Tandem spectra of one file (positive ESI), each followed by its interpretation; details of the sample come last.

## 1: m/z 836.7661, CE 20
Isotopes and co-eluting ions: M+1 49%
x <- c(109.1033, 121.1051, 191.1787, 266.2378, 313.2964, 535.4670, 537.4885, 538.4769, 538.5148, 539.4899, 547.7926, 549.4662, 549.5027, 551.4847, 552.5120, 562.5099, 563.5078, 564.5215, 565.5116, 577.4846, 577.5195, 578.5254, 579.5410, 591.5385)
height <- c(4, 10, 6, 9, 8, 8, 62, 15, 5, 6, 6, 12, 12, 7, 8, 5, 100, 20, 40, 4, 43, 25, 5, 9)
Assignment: [M+NH4]+ of TG 49:1, C52H98O6 (rule-based lipid annotation). Only the total of carbons and double bonds is known. tR 8.9 min.

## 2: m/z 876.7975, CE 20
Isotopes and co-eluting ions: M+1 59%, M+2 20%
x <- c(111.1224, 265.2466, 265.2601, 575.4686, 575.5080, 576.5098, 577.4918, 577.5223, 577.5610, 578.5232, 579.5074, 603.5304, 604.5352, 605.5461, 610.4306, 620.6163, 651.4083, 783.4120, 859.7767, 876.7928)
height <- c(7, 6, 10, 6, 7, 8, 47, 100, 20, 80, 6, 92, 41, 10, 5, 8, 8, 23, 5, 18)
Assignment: triacylglycerol; TG 52:2; C55H102O6; [M+NH4]+. tR 9.2 min.

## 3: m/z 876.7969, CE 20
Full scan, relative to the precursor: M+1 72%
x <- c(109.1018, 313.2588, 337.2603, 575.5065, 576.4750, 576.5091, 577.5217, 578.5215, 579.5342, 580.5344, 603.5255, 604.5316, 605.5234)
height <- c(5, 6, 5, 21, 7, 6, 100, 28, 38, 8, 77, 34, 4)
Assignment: Composition C55H106NO6+; not identified further. Likely class: Glycerolipids. tR 9.2 min.

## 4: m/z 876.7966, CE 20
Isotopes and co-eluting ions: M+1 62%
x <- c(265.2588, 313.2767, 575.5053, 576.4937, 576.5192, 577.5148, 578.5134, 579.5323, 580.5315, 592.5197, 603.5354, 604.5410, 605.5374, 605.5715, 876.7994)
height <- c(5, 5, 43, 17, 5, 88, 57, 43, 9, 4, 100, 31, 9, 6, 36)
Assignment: Composition C55H106NO6+; not identified further. Likely class: Glycerolipids. tR 9.2 min.

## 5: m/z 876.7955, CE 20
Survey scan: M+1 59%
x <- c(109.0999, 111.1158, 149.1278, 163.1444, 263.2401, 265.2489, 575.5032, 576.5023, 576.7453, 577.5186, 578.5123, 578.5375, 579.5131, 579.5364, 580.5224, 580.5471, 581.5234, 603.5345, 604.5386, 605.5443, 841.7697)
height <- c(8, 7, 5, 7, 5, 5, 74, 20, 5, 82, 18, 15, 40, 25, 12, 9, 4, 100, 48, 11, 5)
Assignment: Lipid: TG 52:2 (C55H102O6, [M+NH4]+). tR 9.2 min.

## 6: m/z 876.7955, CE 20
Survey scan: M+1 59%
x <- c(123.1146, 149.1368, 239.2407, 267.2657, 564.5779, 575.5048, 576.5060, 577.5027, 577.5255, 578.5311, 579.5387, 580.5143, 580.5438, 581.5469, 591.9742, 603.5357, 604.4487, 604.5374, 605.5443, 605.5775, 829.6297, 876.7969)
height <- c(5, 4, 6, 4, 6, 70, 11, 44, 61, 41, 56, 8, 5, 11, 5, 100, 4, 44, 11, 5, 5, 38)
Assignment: triacylglycerol; TG 52:2; C55H102O6; [M+NH4]+. tR 9.3 min.

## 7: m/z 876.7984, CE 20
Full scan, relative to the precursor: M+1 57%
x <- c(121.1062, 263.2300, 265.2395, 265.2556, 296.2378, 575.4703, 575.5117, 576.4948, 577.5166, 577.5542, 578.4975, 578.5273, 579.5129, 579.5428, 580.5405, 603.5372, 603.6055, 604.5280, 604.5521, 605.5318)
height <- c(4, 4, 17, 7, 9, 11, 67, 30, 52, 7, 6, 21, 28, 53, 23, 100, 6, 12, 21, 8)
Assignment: Composition C55H106NO6+; not identified further. Likely class: Glycerolipids. tR 9.3 min.

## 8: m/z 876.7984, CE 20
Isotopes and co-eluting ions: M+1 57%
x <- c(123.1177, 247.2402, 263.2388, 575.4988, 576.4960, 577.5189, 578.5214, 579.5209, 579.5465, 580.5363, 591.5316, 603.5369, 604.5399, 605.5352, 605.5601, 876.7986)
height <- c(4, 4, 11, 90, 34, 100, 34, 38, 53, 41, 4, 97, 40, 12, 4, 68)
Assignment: Composition C55H106NO6+; not identified further. Likely class: Glycerolipids. tR 9.3 min.

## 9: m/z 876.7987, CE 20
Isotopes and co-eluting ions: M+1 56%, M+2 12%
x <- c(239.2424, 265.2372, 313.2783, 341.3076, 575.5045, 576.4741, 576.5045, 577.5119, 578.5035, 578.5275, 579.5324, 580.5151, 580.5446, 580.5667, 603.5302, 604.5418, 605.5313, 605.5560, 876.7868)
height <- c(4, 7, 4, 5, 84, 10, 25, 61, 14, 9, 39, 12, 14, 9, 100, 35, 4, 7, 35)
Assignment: Lipid: TG 52:2 (C55H102O6, [M+NH4]+). tR 9.3 min.

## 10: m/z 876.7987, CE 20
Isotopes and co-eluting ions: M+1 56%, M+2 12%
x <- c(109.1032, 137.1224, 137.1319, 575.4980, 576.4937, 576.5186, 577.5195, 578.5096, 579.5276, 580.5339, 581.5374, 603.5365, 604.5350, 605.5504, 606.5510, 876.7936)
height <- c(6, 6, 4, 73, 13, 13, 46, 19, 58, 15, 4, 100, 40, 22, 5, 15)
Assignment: triacylglycerol; TG 52:2; C55H102O6; [M+NH4]+. tR 9.3 min.

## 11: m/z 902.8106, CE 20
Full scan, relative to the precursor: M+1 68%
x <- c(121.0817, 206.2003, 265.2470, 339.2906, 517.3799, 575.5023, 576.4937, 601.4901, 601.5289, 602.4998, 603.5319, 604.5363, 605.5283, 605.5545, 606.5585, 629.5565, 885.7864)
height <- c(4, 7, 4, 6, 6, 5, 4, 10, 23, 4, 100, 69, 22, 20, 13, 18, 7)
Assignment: Composition C57H108NO6+; not identified further. Likely class: Glycerolipids. tR 9.3 min.

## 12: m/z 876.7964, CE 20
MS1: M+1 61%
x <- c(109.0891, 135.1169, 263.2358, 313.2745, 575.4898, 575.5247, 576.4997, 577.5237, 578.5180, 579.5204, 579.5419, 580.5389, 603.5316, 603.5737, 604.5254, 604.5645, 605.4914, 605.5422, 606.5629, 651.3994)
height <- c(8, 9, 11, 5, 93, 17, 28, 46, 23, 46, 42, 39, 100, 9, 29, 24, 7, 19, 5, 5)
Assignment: Composition C55H106NO6+; not identified further. tR 9.3 min.

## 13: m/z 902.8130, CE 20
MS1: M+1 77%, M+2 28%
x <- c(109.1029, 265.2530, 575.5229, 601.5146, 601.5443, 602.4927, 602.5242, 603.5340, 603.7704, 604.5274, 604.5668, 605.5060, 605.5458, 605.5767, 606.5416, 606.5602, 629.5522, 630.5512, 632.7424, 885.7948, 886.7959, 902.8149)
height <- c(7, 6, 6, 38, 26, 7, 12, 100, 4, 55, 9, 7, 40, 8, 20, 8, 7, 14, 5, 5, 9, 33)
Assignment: Composition C57H108NO6+; not identified further. Likely class: Glycerolipids. tR 9.3 min.

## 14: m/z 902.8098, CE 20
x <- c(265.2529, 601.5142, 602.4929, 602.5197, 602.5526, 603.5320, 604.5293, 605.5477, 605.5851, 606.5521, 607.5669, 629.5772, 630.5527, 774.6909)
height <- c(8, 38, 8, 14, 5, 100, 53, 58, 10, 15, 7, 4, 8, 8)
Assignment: Composition C57H108NO6+; not identified further. Likely class: Glycerolipids. tR 9.3 min.

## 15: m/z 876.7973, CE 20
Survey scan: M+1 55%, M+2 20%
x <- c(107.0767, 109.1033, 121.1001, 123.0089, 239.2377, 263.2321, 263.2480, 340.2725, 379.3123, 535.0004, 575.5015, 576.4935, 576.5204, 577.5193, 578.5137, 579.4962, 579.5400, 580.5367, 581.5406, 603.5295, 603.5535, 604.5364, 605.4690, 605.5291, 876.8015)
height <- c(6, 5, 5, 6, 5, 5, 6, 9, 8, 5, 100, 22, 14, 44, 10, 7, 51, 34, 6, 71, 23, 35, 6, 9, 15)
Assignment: Lipid: TG 52:2 (C55H102O6, [M+NH4]+). tR 9.3 min.

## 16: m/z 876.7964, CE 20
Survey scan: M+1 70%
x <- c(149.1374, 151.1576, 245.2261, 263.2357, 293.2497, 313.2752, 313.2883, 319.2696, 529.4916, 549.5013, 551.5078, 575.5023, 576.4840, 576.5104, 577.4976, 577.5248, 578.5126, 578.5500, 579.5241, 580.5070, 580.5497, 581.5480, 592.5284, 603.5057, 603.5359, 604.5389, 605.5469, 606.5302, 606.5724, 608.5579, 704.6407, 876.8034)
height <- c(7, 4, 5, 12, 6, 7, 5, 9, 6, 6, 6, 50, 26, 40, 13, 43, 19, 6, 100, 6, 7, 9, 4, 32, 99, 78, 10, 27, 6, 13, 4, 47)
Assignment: Composition C55H106NO6+; not identified further. Likely class: Glycerolipids. tR 9.3 min.

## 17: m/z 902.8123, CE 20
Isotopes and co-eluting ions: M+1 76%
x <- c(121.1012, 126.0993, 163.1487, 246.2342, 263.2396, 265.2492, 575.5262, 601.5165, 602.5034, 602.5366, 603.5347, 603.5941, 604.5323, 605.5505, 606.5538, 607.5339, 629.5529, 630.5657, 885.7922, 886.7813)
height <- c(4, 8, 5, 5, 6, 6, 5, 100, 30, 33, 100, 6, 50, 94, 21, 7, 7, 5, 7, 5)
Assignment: Composition C57H108NO6+; not identified further. Likely class: Glycerolipids. tR 9.4 min.

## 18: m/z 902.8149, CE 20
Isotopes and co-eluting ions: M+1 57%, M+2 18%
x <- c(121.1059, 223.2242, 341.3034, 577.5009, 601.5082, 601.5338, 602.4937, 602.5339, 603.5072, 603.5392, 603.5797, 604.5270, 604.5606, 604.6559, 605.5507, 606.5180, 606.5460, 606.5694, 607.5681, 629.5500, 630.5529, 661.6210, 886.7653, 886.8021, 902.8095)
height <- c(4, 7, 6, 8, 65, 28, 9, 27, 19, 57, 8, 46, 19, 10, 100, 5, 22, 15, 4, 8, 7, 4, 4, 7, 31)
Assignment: Composition C57H108NO6+; not identified further. Likely class: Glycerolipids. tR 9.4 min.

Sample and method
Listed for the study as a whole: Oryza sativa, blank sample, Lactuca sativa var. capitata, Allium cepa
Mass spectrometer: Waters Xevo G2 Q-Tof
Sample: cultivar: Superior corn; growth med: soil (promix and vermiculite); organism: Zea mays subsp. Mays; tissue: leaf, stem
Title: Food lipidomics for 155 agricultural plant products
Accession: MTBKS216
